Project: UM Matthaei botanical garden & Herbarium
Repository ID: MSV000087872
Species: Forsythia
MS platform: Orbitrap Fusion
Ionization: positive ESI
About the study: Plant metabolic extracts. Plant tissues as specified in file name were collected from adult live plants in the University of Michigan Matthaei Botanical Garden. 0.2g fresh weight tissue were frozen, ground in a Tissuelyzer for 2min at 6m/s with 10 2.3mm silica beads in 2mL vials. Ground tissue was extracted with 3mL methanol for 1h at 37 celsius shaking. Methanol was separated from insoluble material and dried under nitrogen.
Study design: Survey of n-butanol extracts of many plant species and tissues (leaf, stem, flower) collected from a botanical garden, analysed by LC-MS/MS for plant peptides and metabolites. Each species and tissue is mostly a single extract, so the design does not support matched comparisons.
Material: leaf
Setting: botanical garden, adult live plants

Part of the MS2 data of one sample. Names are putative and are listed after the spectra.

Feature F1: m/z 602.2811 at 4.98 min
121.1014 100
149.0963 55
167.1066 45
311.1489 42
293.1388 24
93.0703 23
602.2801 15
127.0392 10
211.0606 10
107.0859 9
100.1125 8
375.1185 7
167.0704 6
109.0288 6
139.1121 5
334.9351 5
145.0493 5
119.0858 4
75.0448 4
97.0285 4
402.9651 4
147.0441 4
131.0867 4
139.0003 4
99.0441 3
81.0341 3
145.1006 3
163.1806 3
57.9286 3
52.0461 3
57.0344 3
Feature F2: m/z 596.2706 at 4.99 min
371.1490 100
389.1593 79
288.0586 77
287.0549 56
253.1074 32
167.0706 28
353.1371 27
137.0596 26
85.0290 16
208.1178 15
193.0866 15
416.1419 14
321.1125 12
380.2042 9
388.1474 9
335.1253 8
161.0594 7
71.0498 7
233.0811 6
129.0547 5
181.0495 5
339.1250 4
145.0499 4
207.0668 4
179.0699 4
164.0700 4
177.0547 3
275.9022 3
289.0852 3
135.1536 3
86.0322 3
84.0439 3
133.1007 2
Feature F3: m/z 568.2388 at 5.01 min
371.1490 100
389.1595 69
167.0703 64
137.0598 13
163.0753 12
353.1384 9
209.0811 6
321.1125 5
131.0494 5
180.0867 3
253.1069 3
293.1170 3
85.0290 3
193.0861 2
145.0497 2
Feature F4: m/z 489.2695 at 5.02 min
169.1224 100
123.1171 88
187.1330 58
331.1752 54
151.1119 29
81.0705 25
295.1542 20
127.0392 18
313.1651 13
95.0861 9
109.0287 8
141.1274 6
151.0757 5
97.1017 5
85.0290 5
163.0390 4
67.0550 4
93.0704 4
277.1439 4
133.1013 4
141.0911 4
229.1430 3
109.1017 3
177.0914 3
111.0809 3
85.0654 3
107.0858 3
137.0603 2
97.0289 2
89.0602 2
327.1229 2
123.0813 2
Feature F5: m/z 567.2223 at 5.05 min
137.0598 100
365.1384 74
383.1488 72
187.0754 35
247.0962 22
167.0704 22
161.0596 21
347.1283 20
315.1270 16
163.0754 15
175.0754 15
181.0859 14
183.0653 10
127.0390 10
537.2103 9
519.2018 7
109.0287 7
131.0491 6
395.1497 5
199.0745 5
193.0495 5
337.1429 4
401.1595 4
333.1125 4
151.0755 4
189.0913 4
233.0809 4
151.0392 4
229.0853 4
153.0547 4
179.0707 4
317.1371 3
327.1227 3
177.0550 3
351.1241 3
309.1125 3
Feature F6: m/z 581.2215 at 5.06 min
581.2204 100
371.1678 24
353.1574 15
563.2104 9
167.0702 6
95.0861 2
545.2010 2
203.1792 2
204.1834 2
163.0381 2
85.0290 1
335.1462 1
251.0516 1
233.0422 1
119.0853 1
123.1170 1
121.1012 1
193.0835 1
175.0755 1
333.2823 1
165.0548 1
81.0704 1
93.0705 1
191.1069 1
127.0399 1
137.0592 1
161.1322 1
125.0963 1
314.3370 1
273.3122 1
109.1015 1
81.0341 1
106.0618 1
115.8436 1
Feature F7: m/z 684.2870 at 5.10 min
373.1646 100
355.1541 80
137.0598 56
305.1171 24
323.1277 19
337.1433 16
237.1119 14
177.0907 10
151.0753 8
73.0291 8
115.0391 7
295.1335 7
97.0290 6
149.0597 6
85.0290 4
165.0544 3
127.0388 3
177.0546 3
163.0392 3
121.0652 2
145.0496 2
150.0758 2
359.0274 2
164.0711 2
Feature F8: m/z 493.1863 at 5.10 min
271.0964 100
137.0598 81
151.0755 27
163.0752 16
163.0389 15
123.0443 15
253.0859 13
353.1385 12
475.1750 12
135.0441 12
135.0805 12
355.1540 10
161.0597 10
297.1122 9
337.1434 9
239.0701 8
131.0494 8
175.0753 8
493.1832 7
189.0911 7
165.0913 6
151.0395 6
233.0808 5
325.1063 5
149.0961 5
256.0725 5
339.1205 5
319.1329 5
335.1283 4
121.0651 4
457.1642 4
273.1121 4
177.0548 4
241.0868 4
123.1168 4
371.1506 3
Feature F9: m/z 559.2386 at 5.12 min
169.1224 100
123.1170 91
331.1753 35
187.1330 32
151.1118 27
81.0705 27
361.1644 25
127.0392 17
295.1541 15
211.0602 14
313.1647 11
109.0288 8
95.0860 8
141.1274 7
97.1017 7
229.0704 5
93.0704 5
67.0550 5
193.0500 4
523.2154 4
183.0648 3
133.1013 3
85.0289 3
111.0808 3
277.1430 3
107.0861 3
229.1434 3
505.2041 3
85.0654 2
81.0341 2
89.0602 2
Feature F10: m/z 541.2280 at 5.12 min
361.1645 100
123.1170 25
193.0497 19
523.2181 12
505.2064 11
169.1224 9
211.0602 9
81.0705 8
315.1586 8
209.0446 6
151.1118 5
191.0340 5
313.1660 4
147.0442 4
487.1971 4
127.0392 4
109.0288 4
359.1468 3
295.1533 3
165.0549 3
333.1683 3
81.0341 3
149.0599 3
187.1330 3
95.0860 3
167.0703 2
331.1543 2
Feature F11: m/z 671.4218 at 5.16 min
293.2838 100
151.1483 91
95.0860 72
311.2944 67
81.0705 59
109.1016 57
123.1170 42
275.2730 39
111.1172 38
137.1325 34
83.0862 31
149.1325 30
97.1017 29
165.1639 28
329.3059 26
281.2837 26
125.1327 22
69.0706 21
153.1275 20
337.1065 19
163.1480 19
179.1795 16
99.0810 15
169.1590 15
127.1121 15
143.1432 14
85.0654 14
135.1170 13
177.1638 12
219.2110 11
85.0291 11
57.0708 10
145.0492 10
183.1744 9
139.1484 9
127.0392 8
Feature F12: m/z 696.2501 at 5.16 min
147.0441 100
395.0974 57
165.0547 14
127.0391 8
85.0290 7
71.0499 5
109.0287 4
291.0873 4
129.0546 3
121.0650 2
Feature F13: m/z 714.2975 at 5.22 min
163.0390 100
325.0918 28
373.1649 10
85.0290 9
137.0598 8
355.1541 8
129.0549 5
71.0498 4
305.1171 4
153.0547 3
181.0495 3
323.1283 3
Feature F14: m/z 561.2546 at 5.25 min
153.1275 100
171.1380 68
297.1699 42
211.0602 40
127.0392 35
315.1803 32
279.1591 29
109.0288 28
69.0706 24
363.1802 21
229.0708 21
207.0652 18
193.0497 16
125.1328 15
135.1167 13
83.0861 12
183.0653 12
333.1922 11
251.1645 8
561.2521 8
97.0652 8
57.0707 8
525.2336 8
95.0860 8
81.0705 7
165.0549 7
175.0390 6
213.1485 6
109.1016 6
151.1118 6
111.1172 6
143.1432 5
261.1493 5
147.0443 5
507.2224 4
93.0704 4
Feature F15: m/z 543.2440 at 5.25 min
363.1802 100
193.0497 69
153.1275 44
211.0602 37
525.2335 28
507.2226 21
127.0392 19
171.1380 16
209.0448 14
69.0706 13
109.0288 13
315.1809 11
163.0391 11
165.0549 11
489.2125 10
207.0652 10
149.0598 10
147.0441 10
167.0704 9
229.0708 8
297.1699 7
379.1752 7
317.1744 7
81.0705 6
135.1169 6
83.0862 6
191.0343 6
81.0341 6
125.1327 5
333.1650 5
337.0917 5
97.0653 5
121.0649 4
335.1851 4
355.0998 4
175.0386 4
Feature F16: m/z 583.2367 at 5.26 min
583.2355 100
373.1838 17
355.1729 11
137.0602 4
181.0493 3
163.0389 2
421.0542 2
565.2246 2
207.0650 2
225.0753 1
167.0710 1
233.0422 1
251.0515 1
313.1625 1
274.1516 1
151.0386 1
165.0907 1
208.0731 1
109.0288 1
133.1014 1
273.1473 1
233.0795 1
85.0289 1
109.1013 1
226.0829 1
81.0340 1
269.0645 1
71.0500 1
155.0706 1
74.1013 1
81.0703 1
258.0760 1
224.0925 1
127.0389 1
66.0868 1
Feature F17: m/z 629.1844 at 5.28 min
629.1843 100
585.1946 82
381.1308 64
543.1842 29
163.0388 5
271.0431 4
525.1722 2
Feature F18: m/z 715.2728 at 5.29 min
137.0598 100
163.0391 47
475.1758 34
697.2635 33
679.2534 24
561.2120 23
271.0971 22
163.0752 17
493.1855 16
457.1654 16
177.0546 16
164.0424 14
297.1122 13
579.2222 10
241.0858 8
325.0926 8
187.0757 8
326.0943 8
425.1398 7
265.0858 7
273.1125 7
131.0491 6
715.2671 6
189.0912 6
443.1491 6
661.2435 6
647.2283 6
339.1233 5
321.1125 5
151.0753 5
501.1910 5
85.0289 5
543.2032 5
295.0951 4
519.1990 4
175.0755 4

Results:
F1 (602.2811): Likely formula C28H40O13 ([M+NH4]+, ion C28H44NO13+).
Peak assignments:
  602.2801: precursor
  311.1489: C16H23O6+
  293.1388: C16H21O5+
  211.0606: C10H11O5+
  167.1066: C10H15O2+
  167.0704: C9H11O3+
  149.0963: C10H13O+
  145.0493: C6H9O4+
  139.1121: C9H15O+
  127.0392: C6H7O3+
  121.1014: C9H13+
  119.0858: C9H11+
  109.0288: C6H5O2+
  107.0859: C8H11+
  93.0703: C7H9+
  75.0448: C3H7O2+
F2 (596.2706): Likely formula C29H38O12 ([M+NH4]+, ion C29H42NO12+).
Peak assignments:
  389.1593: C21H25O7+
  388.1474: C13H26NO12+
  371.1490: C21H23O6+
  321.1125: C20H17O4+
  287.0549: C15H11O6+
  253.1074: C13H17O5+
  233.0811: C13H13O4+
  208.1178: C8H18NO5+
  193.0866: C11H13O3+
  181.0495: C9H9O4+
  167.0706: C9H11O3+
  161.0594: C10H9O2+
  137.0596: C8H9O2+
  129.0547: C6H9O3+
  85.0290: C4H5O2+
  71.0498: C4H7O+
F3 (568.2388): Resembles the [M+NH4]+ spectrum of Styraxlignolide f (COc1ccc(CC2C(=O)OCC2Cc2ccc(OC3OC(CO)C(O)C(O)C3O)c(OC)c2)cc1OC, m/z 552.2439); the precursor differs by +O. So [M+NH4]+ of C27H34O12. The formula is firmer than the structure.
Peak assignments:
  389.1595: C21H25O7+
  371.1490: C21H23O6+
  293.1170: C19H17O3+
  253.1069: C13H17O5+
  193.0861: C11H13O3+
  180.0867: C6H14NO5+
  167.0703: C9H11O3+
  163.0753: C10H11O2+
  137.0598: C8H9O2+
  85.0290: C4H5O2+
F4 (489.2695): The ion is C24H41O10+.
Peak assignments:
  331.1752: C16H27O7+
  313.1651: C16H25O6+
  295.1542: C16H23O5+
  187.1330: C10H19O3+
  169.1224: C10H17O2+
  163.0390: C9H7O3+
  151.1119: C10H15O+
  151.0757: C9H11O2+
  141.1274: C9H17O+
  127.0392: C6H7O3+
  123.1171: C9H15+
  109.0287: C6H5O2+
  97.1017: C7H13+
  95.0861: C7H11+
  85.0290: C4H5O2+
  81.0705: C6H9+
  67.0550: C5H7+
F5 (567.2223): The ion is C31H35O10+.
Peak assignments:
  519.2018: C30H31O8+ (loss of CH4O2)
  401.1595: C22H25O7+
  395.1497: C23H23O6+
  383.1488: C22H23O6+
  365.1384: C22H21O5+
  347.1283: C22H19O4+
  333.1125: C21H17O4+
  193.0495: C10H9O4+
  189.0913: C12H13O2+
  187.0754: C12H11O2+
  183.0653: C9H11O4+
  181.0859: C10H13O3+
  175.0754: C11H11O2+
  167.0704: C9H11O3+
  163.0754: C10H11O2+
  161.0596: C10H9O2+
  151.0755: C9H11O2+
  137.0598: C8H9O2+
  131.0491: C9H7O+
  127.0390: C6H7O3+
  109.0287: C6H5O2+
F6 (581.2215): Likely formula C26H38O13 ([M+Na]+, ion C26H38NaO13+).
Structure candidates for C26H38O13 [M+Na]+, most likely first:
  C=CC1C(OC2OC(COC(=O)C(C)=CCCC(C)CCO)C(O)C(O)C2O)OC=C(C(=O)O)C1CC(=O)O (0.12)
  something else (0.88)
Peak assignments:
  581.2204: precursor
  563.2104: C26H36NaO12+ (loss of H2O)
  371.1678: C16H28NaO8+
  353.1574: C16H26NaO7+
  335.1462: C16H24NaO6+
  233.0422: C10H10NaO5+
  203.1792: C15H23+
  167.0702: C9H11O3+
  163.0381: C7H8NaO3+
  123.1170: C9H15+
  119.0853: C9H11+
  95.0861: C7H11+
  85.0290: C4H5O2+
F7 (684.2870): Likely formula C32H42O15 ([M+NH4]+, ion C32H46NO15+). Likely class: Lignan glycosides.
Structure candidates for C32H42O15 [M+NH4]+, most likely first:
  COc1ccc(CC2COC(=O)C2Cc2ccc(OC3OC(COC4OCC(O)(CO)C4O)C(O)C(O)C3O)c(OC)c2)cc1OC (0.12)
  something else (0.88)
Peak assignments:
  373.1646: C21H25O6+
  355.1541: C21H23O5+
  337.1433: C21H21O4+
  323.1277: C20H19O4+
  305.1171: C20H17O3+
  295.1335: C19H19O3+
  237.1119: C13H17O4+
  177.0907: C11H13O2+
  151.0753: C9H11O2+
  149.0597: C9H9O2+
  137.0598: C8H9O2+
  115.0391: C5H7O3+
  97.0290: C5H5O2+
  85.0290: C4H5O2+
  73.0291: C3H5O2+
F8 (493.1863): The ion is C28H29O8+.
Peak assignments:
  493.1832: precursor
  475.1750: C28H27O7+ (loss of H2O)
  457.1642: C28H25O6+ (loss of 2 H2O)
  355.1540: C21H23O5+
  353.1385: C21H21O5+
  337.1434: C21H21O4+
  335.1283: C21H19O4+
  319.1329: C21H19O3+
  297.1122: C18H17O4+
  271.0964: C16H15O4+
  253.0859: C16H13O3+
  239.0701: C15H11O3+
  233.0808: C13H13O4+
  189.0911: C12H13O2+
  175.0753: C11H11O2+
  165.0913: C10H13O2+
  163.0752: C10H11O2+
  163.0389: C9H7O3+
  161.0597: C10H9O2+
  151.0755: C9H11O2+
  151.0395: C8H7O3+
  149.0961: C10H13O+
  137.0598: C8H9O2+
  135.0805: C9H11O+
  135.0441: C8H7O2+
  131.0494: C9H7O+
  123.0443: C7H7O2+
  121.0651: C8H9O+
F9 (559.2386): Likely formula C26H38O13 ([M+H]+, ion C26H39O13+).
Peak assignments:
  361.1644: C20H25O6+
  331.1753: C16H27O7+
  313.1647: C16H25O6+
  295.1541: C16H23O5+
  229.0704: C10H13O6+
  211.0602: C10H11O5+
  193.0500: C10H9O4+
  187.1330: C10H19O3+
  169.1224: C10H17O2+
  151.1118: C10H15O+
  141.1274: C9H17O+
  127.0392: C6H7O3+
  123.1170: C9H15+
  109.0288: C6H5O2+
  97.1017: C7H13+
  95.0860: C7H11+
  93.0704: C7H9+
  81.0705: C6H9+
  67.0550: C5H7+
F10 (541.2280): The ion is C26H37O12+.
Peak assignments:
  523.2181: C26H35O11+ (loss of H2O)
  505.2064: C26H33O10+ (loss of 2 H2O)
  487.1971: C26H31O9+ (loss of 3 H2O)
  361.1645: C20H25O6+
  313.1660: C16H25O6+
  211.0602: C10H11O5+
  209.0446: C10H9O5+
  193.0497: C10H9O4+
  191.0340: C10H7O4+
  169.1224: C10H17O2+
  151.1118: C10H15O+
  147.0442: C9H7O2+
  127.0392: C6H7O3+
  123.1170: C9H15+
  109.0288: C6H5O2+
  81.0705: C6H9+
F11 (671.4218): The ion is C32H63O14+.
Peak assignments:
  329.3059: C20H41O3+
  311.2944: C20H39O2+
  293.2838: C20H37O+
  281.2837: C19H37O+
  219.2110: C16H27+
  183.1744: C12H23O+
  179.1795: C13H23+
  177.1638: C13H21+
  169.1590: C11H21O+
  165.1639: C12H21+
  163.1480: C12H19+
  153.1275: C10H17O+
  151.1483: C11H19+
  149.1325: C11H17+
  145.0492: C6H9O4+
  143.1432: C9H19O+
  139.1484: C10H19+
  137.1325: C10H17+
  135.1170: C10H15+
  127.1121: C8H15O+
  127.0392: C6H7O3+
  125.1327: C9H17+
  123.1170: C9H15+
  111.1172: C8H15+
  109.1016: C8H13+
  99.0810: C6H11O+
  97.1017: C7H13+
  95.0860: C7H11+
  85.0654: C5H9O+
  85.0291: C4H5O2+
  83.0862: C6H11+
  81.0705: C6H9+
  69.0706: C5H9+
  57.0708: C4H9+
F12 (696.2501): Likely formula C32H38O16 ([M+NH4]+, ion C32H42NO16+).
Peak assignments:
  395.0974: C18H19O10+
  165.0547: C9H9O3+
  147.0441: C9H7O2+
  127.0391: C6H7O3+
  109.0287: C6H5O2+
  85.0290: C4H5O2+
  71.0499: C4H7O+
F13 (714.2975): Likely formula C33H44O16 ([M+NH4]+, ion C33H48NO16+).
Peak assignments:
  373.1649: C21H25O6+
  355.1541: C21H23O5+
  325.0918: C15H17O8+
  163.0390: C9H7O3+
  137.0598: C8H9O2+
  129.0549: C6H9O3+
  85.0290: C4H5O2+
F14 (561.2546): Likely formula C26H40O13 ([M+H]+, ion C26H41O13+).
Peak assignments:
  561.2521: precursor
  525.2336: C26H37O11+ (loss of 2 H2O)
  507.2224: C26H35O10+ (loss of 3 H2O)
  363.1802: C20H27O6+
  333.1922: C16H29O7+
  315.1803: C16H27O6+
  297.1699: C16H25O5+
  279.1591: C16H23O4+
  261.1493: C16H21O3+
  251.1645: C15H23O3+
  229.0708: C10H13O6+
  213.1485: C12H21O3+
  211.0602: C10H11O5+
  207.0652: C11H11O4+
  193.0497: C10H9O4+
  183.0653: C9H11O4+
  175.0390: C10H7O3+
  171.1380: C10H19O2+
  165.0549: C9H9O3+
  153.1275: C10H17O+
  151.1118: C10H15O+
  147.0443: C9H7O2+
  143.1432: C9H19O+
  135.1167: C10H15+
  127.0392: C6H7O3+
  125.1328: C9H17+
  111.1172: C8H15+
  109.1016: C8H13+
  109.0288: C6H5O2+
  97.0652: C6H9O+
  95.0860: C7H11+
  93.0704: C7H9+
  83.0861: C6H11+
  81.0705: C6H9+
  69.0706: C5H9+
  57.0707: C4H9+
F15 (543.2440): The ion is C26H39O12+.
Peak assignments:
  525.2335: C26H37O11+ (loss of H2O)
  507.2226: C26H35O10+ (loss of 2 H2O)
  489.2125: C26H33O9+ (loss of 3 H2O)
  379.1752: C20H27O7+
  363.1802: C20H27O6+
  337.0917: C16H17O8+
  335.1851: C19H27O5+
  315.1809: C16H27O6+
  297.1699: C16H25O5+
  229.0708: C10H13O6+
  211.0602: C10H11O5+
  209.0448: C10H9O5+
  207.0652: C11H11O4+
  193.0497: C10H9O4+
  191.0343: C10H7O4+
  175.0386: C10H7O3+
  171.1380: C10H19O2+
  167.0704: C9H11O3+
  165.0549: C9H9O3+
  163.0391: C9H7O3+
  153.1275: C10H17O+
  149.0598: C9H9O2+
  147.0441: C9H7O2+
  135.1169: C10H15+
  127.0392: C6H7O3+
  125.1327: C9H17+
  121.0649: C8H9O+
  109.0288: C6H5O2+
  97.0653: C6H9O+
  83.0862: C6H11+
  81.0705: C6H9+
  81.0341: C5H5O+
  69.0706: C5H9+
F16 (583.2367): Likely formula C26H40O13 ([M+Na]+, ion C26H40NaO13+).
Peak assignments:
  583.2355: precursor
  373.1838: C16H30NaO8+
  355.1729: C16H28NaO7+
  313.1625: C14H26NaO6+
  273.1473: C15H22NaO3+
  233.0795: C11H14NaO4+
  233.0422: C10H10NaO5+
  207.0650: C11H11O4+
  181.0493: C9H9O4+
  167.0710: C9H11O3+
  165.0907: C10H13O2+
  163.0389: C9H7O3+
  151.0386: C8H7O3+
  137.0602: C8H9O2+
  133.1014: C10H13+
  109.0288: C6H5O2+
  85.0289: C4H5O2+
F17 (629.1844): Likely formula C29H34O14 ([M+Na]+, ion C29H34NaO14+).
Peak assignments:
  629.1843: precursor
  585.1946: C28H34NaO12+ (loss of CO2)
  543.1842: C26H32NaO11+ (loss of C3H2O3)
  381.1308: C20H22NaO6+
  271.0431: C9H12NaO8+
  163.0388: C9H7O3+
F18 (715.2728): Likely formula C40H42O12 ([M+H]+, ion C40H43O12+). Likely class: Furanoid lignans.
Peak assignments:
  679.2534: C40H39O10+ (loss of 2 H2O)
  661.2435: C40H37O9+ (loss of 3 H2O)
  647.2283: C39H35O9+ (loss of CH8O3)
  579.2222: C32H35O10+
  561.2120: C32H33O9+
  543.2032: C32H31O8+
  519.1990: C37H27O3+
  501.1910: C30H29O7+
  493.1855: C28H29O8+
  475.1758: C28H27O7+
  457.1654: C28H25O6+
  443.1491: C27H23O6+
  425.1398: C27H21O5+
  339.1233: C20H19O5+
  325.0926: C15H17O8+
  321.1125: C20H17O4+
  297.1122: C18H17O4+
  273.1125: C16H17O4+
  271.0971: C16H15O4+
  265.0858: C17H13O3+
  241.0858: C15H13O3+
  189.0912: C12H13O2+
  187.0757: C12H11O2+
  177.0546: C10H9O3+
  175.0755: C11H11O2+
  163.0752: C10H11O2+
  163.0391: C9H7O3+
  151.0753: C9H11O2+
  137.0598: C8H9O2+
  131.0491: C9H7O+
  85.0289: C4H5O2+
